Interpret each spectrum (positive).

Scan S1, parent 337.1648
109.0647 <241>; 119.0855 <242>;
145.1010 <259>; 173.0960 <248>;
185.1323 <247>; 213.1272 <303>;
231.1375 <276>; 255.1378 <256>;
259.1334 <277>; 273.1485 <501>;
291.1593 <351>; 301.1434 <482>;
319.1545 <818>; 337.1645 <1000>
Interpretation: Ion formula C18H25O6+; adduct and structure open. (p = 1.00). RT = 5.7 min.
Assigned peaks: 337.1645 precursor; 319.1545 C18H23O5+ (loss of H2O); 301.1434 C18H21O4+ (loss of 2 H2O); 291.1593 C17H23O4+ (loss of CH2O2); 273.1485 C17H21O3+ (loss of CH2O2 + H2O); 259.1334 C16H19O3+ (loss of C2H6O3); 255.1378 C17H19O2+ (loss of CH6O4); 231.1375 C15H19O2+; 213.1272 C15H17O+; 185.1323 C14H17+; 173.0960 C12H13O+; 145.1010 C11H13+; 119.0855 C9H11+; 109.0647 C7H9O+

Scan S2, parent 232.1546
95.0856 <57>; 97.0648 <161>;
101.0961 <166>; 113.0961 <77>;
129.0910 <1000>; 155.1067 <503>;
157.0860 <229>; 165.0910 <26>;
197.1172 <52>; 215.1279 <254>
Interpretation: Ion formula C11H22NO4+; adduct and structure open. (p = 1.00). RT = 5.9 min.
Assigned peaks: 215.1279 C11H19O4+ (loss of NH3); 197.1172 C11H17O3+ (loss of H2O + NH3); 157.0860 C8H13O3+ (loss of C3H9NO); 155.1067 C9H15O2+ (loss of C2H7NO2); 129.0910 C7H13O2+; 113.0961 C7H13O+; 101.0961 C6H13O+; 97.0648 C6H9O+; 95.0856 C7H11+

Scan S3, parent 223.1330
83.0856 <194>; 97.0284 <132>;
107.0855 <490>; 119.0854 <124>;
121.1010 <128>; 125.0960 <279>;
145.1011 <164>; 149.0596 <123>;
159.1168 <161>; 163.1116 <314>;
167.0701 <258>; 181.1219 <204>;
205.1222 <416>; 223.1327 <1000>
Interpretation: Level 3: related to the [M+H-H2O]+ ion of 2-(6-hydroxy-6-methyloctyl)-2H-furan-5-one, CCC(C)(O)CCCCCC1C=CC(=O)O1, with +O -H2 (+13.9793 Da). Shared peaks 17, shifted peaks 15. That gives C13H19O3+. The scaffold is a hypothesis. RT = 5.7 min.
Assigned peaks: 223.1327 precursor; 205.1222 C13H17O2+ (loss of H2O); 167.0701 C9H11O3+ (loss of C4H8); 163.1116 C11H15O+ (loss of C2H4O2); 149.0596 C9H9O2+ (loss of C4H10O); 145.1011 C11H13+ (loss of C2H6O3); 125.0960 C8H13O+ (loss of C5H6O2); 121.1010 C9H13+; 119.0854 C9H11+; 107.0855 C8H11+; 97.0284 C5H5O2+; 83.0856 C6H11+

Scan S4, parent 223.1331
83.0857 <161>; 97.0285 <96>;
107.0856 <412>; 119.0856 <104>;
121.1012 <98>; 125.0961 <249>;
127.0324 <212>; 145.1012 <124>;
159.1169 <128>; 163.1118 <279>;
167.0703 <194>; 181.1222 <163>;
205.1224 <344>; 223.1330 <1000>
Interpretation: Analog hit: 2-(6-hydroxy-6-methyloctyl)-2H-furan-5-one | CCC(C)(O)CCCCCC1C=CC(=O)O1 | [M+H-H2O]+ | delta +13.9793 | +O -H2. 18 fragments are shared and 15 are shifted. Ion formula C13H19O3+. The formula is firmer than the structure. RT = 5.8 min.
Assigned peaks: 223.1330 precursor; 205.1224 C13H17O2+ (loss of H2O); 167.0703 C9H11O3+ (loss of C4H8); 163.1118 C11H15O+ (loss of C2H4O2); 145.1012 C11H13+ (loss of C2H6O3); 125.0961 C8H13O+ (loss of C5H6O2); 121.1012 C9H13+; 119.0856 C9H11+; 107.0856 C8H11+; 97.0285 C5H5O2+; 83.0857 C6H11+

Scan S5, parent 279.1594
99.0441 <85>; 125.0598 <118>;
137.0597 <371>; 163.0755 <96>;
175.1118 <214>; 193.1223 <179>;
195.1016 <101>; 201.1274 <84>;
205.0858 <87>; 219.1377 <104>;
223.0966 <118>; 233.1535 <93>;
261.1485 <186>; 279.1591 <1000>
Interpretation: Ion formula C16H23O4+; adduct and structure open. (p = 1.00). RT = 5.9 min.
Assigned peaks: 279.1591 precursor; 261.1485 C16H21O3+ (loss of H2O); 233.1535 C15H21O2+ (loss of CH2O2); 223.0966 C12H15O4+ (loss of C4H8); 219.1377 C14H19O2+ (loss of C2H4O2); 205.0858 C12H13O3+ (loss of C4H10O); 201.1274 C14H17O+ (loss of C2H6O3); 195.1016 C11H15O3+ (loss of C5H8O); 193.1223 C12H17O2+ (loss of C4H6O2); 175.1118 C12H15O+; 163.0755 C10H11O2+; 137.0597 C8H9O2+; 125.0598 C7H9O2+; 99.0441 C5H7O2+

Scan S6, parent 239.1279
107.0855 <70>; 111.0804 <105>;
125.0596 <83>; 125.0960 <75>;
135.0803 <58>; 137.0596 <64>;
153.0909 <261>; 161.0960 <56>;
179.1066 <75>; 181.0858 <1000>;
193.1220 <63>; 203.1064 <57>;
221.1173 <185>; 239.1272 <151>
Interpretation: Ion formula C13H19O4+; adduct and structure open. (p = 1.00). RT = 5.6 min.
Assigned peaks: 239.1272 precursor; 221.1173 C13H17O3+ (loss of H2O); 203.1064 C13H15O2+ (loss of 2 H2O); 193.1220 C12H17O2+ (loss of CH2O2); 181.0858 C10H13O3+ (loss of C3H6O); 179.1066 C11H15O2+ (loss of C2H4O2); 161.0960 C11H13O+ (loss of C2H6O3); 153.0909 C9H13O2+ (loss of C4H6O2); 137.0596 C8H9O2+; 135.0803 C9H11O+; 125.0960 C8H13O+; 125.0596 C7H9O2+; 111.0804 C7H11O+; 107.0855 C8H11+

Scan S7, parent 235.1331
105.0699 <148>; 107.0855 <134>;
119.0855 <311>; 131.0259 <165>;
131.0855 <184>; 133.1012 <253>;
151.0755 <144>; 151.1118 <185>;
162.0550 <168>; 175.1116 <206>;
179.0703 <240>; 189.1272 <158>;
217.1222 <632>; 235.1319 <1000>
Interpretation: Ion formula C14H19O3+; adduct and structure open. (p = 1.00). RT = 5.6 min.
Assigned peaks: 235.1319 precursor; 217.1222 C14H17O2+ (loss of H2O); 189.1272 C13H17O+ (loss of CH2O2); 179.0703 C10H11O3+ (loss of C4H8); 175.1116 C12H15O+ (loss of C2H4O2); 151.1118 C10H15O+ (loss of C4H4O2); 151.0755 C9H11O2+ (loss of C5H8O); 133.1012 C10H13+; 131.0855 C10H11+; 119.0855 C9H11+; 107.0855 C8H11+; 105.0699 C8H9+

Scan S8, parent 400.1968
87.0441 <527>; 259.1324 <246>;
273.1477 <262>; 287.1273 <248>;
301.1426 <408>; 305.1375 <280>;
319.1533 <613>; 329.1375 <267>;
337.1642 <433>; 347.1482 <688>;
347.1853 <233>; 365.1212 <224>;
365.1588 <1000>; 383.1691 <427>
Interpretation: Ion formula C19H30NO8+; adduct and structure open. (p = 1.00). RT = 5.7 min.
Assigned peaks: 383.1691 C19H27O8+ (loss of NH3); 365.1588 C19H25O7+ (loss of H2O + NH3); 347.1482 C19H23O6+ (loss of 2 H2O + NH3); 337.1642 C18H25O6+ (loss of CH5NO2); 329.1375 C19H21O5+ (loss of H9NO3); 319.1533 C18H23O5+ (loss of CH7NO3); 305.1375 C17H21O5+ (loss of C2H9NO3); 301.1426 C18H21O4+ (loss of CH9NO4); 287.1273 C17H19O4+; 273.1477 C17H21O3+; 259.1324 C16H19O3+; 87.0441 C4H7O2+

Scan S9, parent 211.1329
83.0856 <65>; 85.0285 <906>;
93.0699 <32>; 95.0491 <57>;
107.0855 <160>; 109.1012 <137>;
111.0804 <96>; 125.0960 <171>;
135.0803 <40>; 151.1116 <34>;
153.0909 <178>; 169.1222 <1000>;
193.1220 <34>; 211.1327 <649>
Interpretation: Ion formula C12H19O3+; adduct and structure open. (p = 1.00). RT = 5.6 min.
Assigned peaks: 211.1327 precursor; 169.1222 C10H17O2+ (loss of C2H2O); 153.0909 C9H13O2+ (loss of C3H6O); 135.0803 C9H11O+ (loss of C3H8O2); 125.0960 C8H13O+ (loss of C4H6O2); 111.0804 C7H11O+; 109.1012 C8H13+; 107.0855 C8H11+; 95.0491 C6H7O+; 85.0285 C4H5O2+; 83.0856 C6H11+

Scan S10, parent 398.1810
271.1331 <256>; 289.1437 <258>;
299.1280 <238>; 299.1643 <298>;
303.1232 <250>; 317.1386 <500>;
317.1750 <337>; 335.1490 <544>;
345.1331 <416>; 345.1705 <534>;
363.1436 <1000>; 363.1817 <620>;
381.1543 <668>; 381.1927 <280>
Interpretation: C19H28NO8+; most likely C19H24O8 as [M+NH4]+. No structure assigned. (p = 0.97). RT = 5.9 min.
Assigned peaks: 381.1543 C19H25O8+ (loss of NH3); 363.1436 C19H23O7+ (loss of H2O + NH3); 345.1331 C19H21O6+ (loss of 2 H2O + NH3); 335.1490 C18H23O6+ (loss of CH5NO2); 317.1386 C18H21O5+ (loss of CH7NO3); 303.1232 C17H19O5+ (loss of C2H9NO3); 299.1280 C18H19O4+ (loss of CH9NO4); 289.1437 C17H21O4+; 271.1331 C17H19O3+

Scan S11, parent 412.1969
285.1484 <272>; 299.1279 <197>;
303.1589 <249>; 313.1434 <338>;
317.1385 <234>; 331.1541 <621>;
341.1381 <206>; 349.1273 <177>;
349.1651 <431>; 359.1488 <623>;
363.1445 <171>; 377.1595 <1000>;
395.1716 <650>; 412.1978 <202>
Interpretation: C20H30NO8+; most likely C20H26O8 as [M+NH4]+. No structure assigned. (p = 0.98). RT = 5.6 min.
Assigned peaks: 412.1978 precursor; 377.1595 C20H25O7+ (loss of H2O + NH3); 363.1445 C19H23O7+ (loss of CH7NO); 359.1488 C20H23O6+ (loss of 2 H2O + NH3); 349.1651 C19H25O6+ (loss of CH5NO2); 349.1273 C18H21O7+ (loss of C2H9NO); 341.1381 C20H21O5+ (loss of H9NO3); 331.1541 C19H23O5+ (loss of CH7NO3); 317.1385 C18H21O5+ (loss of C2H9NO3); 313.1434 C19H21O4+ (loss of CH9NO4); 303.1589 C18H23O4+; 299.1279 C18H19O4+; 285.1484 C18H21O3+

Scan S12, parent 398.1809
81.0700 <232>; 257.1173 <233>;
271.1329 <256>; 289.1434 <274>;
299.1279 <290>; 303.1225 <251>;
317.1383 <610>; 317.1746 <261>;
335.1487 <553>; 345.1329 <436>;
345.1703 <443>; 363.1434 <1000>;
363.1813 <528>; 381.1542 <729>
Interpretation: C19H28NO8+; most likely C19H24O8 as [M+NH4]+. No structure assigned. (p = 0.95). RT = 5.6 min.
Assigned peaks: 381.1542 C19H25O8+ (loss of NH3); 363.1434 C19H23O7+ (loss of H2O + NH3); 345.1329 C19H21O6+ (loss of 2 H2O + NH3); 335.1487 C18H23O6+ (loss of CH5NO2); 317.1383 C18H21O5+ (loss of CH7NO3); 303.1225 C17H19O5+ (loss of C2H9NO3); 299.1279 C18H19O4+ (loss of CH9NO4); 289.1434 C17H21O4+; 271.1329 C17H19O3+; 257.1173 C16H17O3+; 81.0700 C6H9+

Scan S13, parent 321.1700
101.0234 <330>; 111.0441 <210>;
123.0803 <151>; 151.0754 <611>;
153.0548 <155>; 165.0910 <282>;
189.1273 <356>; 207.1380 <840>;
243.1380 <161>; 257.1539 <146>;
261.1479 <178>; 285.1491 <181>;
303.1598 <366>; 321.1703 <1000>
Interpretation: Ion formula C18H25O5+; adduct and structure open. (p = 0.99). RT = 5.9 min.
Assigned peaks: 321.1703 precursor; 303.1598 C18H23O4+ (loss of H2O); 285.1491 C18H21O3+ (loss of 2 H2O); 261.1479 C16H21O3+ (loss of C2H4O2); 257.1539 C17H21O2+ (loss of CH2O2 + H2O); 243.1380 C16H19O2+ (loss of C2H6O3); 207.1380 C13H19O2+; 189.1273 C13H17O+; 165.0910 C10H13O2+; 153.0548 C8H9O3+; 151.0754 C9H11O2+; 123.0803 C8H11O+; 111.0441 C6H7O2+; 101.0234 C4H5O3+

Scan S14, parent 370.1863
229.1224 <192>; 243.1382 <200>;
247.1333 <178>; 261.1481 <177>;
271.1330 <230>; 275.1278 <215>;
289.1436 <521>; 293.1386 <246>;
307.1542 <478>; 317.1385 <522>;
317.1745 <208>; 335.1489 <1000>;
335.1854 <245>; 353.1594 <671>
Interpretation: C18H28NO7+; most likely C18H24O7 as [M+NH4]+. No structure assigned. (p = 0.96). RT = 5.9 min.
Assigned peaks: 353.1594 C18H25O7+ (loss of NH3); 335.1489 C18H23O6+ (loss of H2O + NH3); 317.1385 C18H21O5+ (loss of 2 H2O + NH3); 307.1542 C17H23O5+ (loss of CH5NO2); 293.1386 C16H21O5+ (loss of C2H7NO2); 289.1436 C17H21O4+ (loss of CH7NO3); 275.1278 C16H19O4+ (loss of C2H9NO3); 271.1330 C17H19O3+ (loss of CH9NO4); 261.1481 C16H21O3+; 247.1333 C15H19O3+; 243.1382 C16H19O2+; 229.1224 C15H17O2+

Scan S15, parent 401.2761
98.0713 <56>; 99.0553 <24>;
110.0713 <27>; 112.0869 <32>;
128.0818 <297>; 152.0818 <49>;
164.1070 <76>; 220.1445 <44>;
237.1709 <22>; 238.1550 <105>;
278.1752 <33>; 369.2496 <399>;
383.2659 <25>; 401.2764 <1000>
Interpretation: C19H37N4O5+; most likely C19H36N4O5 as [M+H]+. No structure assigned. (p = 0.88). RT = 5.7 min.
Assigned peaks: 401.2764 precursor; 383.2659 C19H35N4O4+ (loss of H2O); 369.2496 C18H33N4O4+ (loss of CH4O); 278.1752 C16H24NO3+; 238.1550 C12H20N3O2+; 237.1709 C12H21N4O+; 220.1445 C12H18N3O+; 164.1070 C10H14NO+; 152.0818 C7H10N3O+; 128.0818 C5H10N3O+; 112.0869 C5H10N3+; 110.0713 C5H8N3+; 99.0553 C4H7N2O+; 98.0713 C4H8N3+

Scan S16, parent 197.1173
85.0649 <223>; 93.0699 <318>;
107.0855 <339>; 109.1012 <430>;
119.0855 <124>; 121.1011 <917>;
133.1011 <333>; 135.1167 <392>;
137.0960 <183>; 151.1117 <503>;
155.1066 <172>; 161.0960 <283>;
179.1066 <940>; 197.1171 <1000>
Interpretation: Ion formula C11H17O3+; adduct and structure open. (p = 1.00). RT = 5.7 min.
Assigned peaks: 197.1171 precursor; 179.1066 C11H15O2+ (loss of H2O); 161.0960 C11H13O+ (loss of 2 H2O); 155.1066 C9H15O2+ (loss of C2H2O); 151.1117 C10H15O+ (loss of CH2O2); 137.0960 C9H13O+ (loss of C2H4O2); 135.1167 C10H15+ (loss of CH2O3); 133.1011 C10H13+ (loss of CH2O2 + H2O); 121.1011 C9H13+ (loss of C2H4O3); 119.0855 C9H11+ (loss of C2H6O3); 109.1012 C8H13+ (loss of C3H4O3); 107.0855 C8H11+ (loss of C3H6O3); 93.0699 C7H9+; 85.0649 C5H9O+

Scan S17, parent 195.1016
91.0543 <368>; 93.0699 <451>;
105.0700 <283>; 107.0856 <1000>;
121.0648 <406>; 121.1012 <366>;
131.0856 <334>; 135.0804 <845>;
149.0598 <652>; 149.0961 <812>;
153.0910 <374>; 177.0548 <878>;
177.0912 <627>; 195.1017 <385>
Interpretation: Ion formula C11H15O3+; adduct and structure open. (p = 1.00). RT = 5.8 min.
Assigned peaks: 195.1017 precursor; 177.0912 C11H13O2+ (loss of H2O); 153.0910 C9H13O2+ (loss of C2H2O); 149.0961 C10H13O+ (loss of CH2O2); 149.0598 C9H9O2+ (loss of C2H6O); 135.0804 C9H11O+ (loss of C2H4O2); 131.0856 C10H11+ (loss of CH2O2 + H2O); 121.1012 C9H13+ (loss of C2H2O3); 121.0648 C8H9O+ (loss of C3H6O2); 107.0856 C8H11+ (loss of C3H4O3); 105.0700 C8H9+ (loss of C3H6O3); 93.0699 C7H9+; 91.0543 C7H7+

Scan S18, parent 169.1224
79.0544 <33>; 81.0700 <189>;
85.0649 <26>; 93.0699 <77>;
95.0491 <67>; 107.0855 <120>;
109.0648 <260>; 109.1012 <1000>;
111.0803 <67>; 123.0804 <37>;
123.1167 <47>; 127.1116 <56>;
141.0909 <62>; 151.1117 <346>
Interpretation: Ion formula C10H17O2+; adduct and structure open. (p = 1.00). RT = 5.8 min.
Assigned peaks: 151.1117 C10H15O+ (loss of H2O); 141.0909 C8H13O2+ (loss of C2H4); 127.1116 C8H15O+ (loss of C2H2O); 123.1167 C9H15+ (loss of CH2O2); 111.0803 C7H11O+ (loss of C3H6O); 109.1012 C8H13+ (loss of C2H4O2); 109.0648 C7H9O+ (loss of C3H8O); 107.0855 C8H11+ (loss of C2H6O2); 95.0491 C6H7O+ (loss of C4H10O); 93.0699 C7H9+ (loss of C3H8O2); 81.0700 C6H9+ (loss of C4H8O2)

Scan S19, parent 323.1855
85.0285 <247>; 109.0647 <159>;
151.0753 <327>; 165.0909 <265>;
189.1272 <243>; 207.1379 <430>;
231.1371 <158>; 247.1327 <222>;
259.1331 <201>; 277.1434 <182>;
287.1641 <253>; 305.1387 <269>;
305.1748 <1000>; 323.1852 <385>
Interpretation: C18H27O5+; most likely C18H26O5 as [M+H]+. No structure assigned. (p = 0.87). RT = 5.7 min.
Assigned peaks: 323.1852 precursor; 305.1748 C18H25O4+ (loss of H2O); 287.1641 C18H23O3+ (loss of 2 H2O); 277.1434 C16H21O4+ (loss of C2H6O); 259.1331 C16H19O3+ (loss of C2H8O2); 247.1327 C15H19O3+ (loss of C3H8O2); 231.1371 C15H19O2+ (loss of C3H8O3); 207.1379 C13H19O2+; 189.1272 C13H17O+; 165.0909 C10H13O2+; 151.0753 C9H11O2+; 109.0647 C7H9O+; 85.0285 C4H5O2+

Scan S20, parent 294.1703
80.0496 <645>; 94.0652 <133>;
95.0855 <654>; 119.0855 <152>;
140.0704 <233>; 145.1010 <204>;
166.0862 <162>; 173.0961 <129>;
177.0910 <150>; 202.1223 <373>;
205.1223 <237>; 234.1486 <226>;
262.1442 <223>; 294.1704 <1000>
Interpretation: Ion formula C16H24NO4+; adduct and structure open. (p = 0.99). RT = 5.6 min.
Assigned peaks: 294.1704 precursor; 262.1442 C15H20NO3+ (loss of CH4O); 234.1486 C14H20NO2+ (loss of C2H4O2); 205.1223 C13H17O2+ (loss of C3H7NO2); 202.1223 C13H16NO+ (loss of C3H8O3); 177.0910 C11H13O2+; 173.0961 C12H13O+; 166.0862 C9H12NO2+; 145.1010 C11H13+; 140.0704 C7H10NO2+; 119.0855 C9H11+; 95.0855 C7H11+; 94.0652 C6H8N+; 80.0496 C5H6N+

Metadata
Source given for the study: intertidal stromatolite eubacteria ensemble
Acquired on: Q Exactive
Extract: methanol (100%)
Method: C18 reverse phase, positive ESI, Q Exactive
Site: S9
Material: pool water (dissolved organic matter)
Setting: marine water
Data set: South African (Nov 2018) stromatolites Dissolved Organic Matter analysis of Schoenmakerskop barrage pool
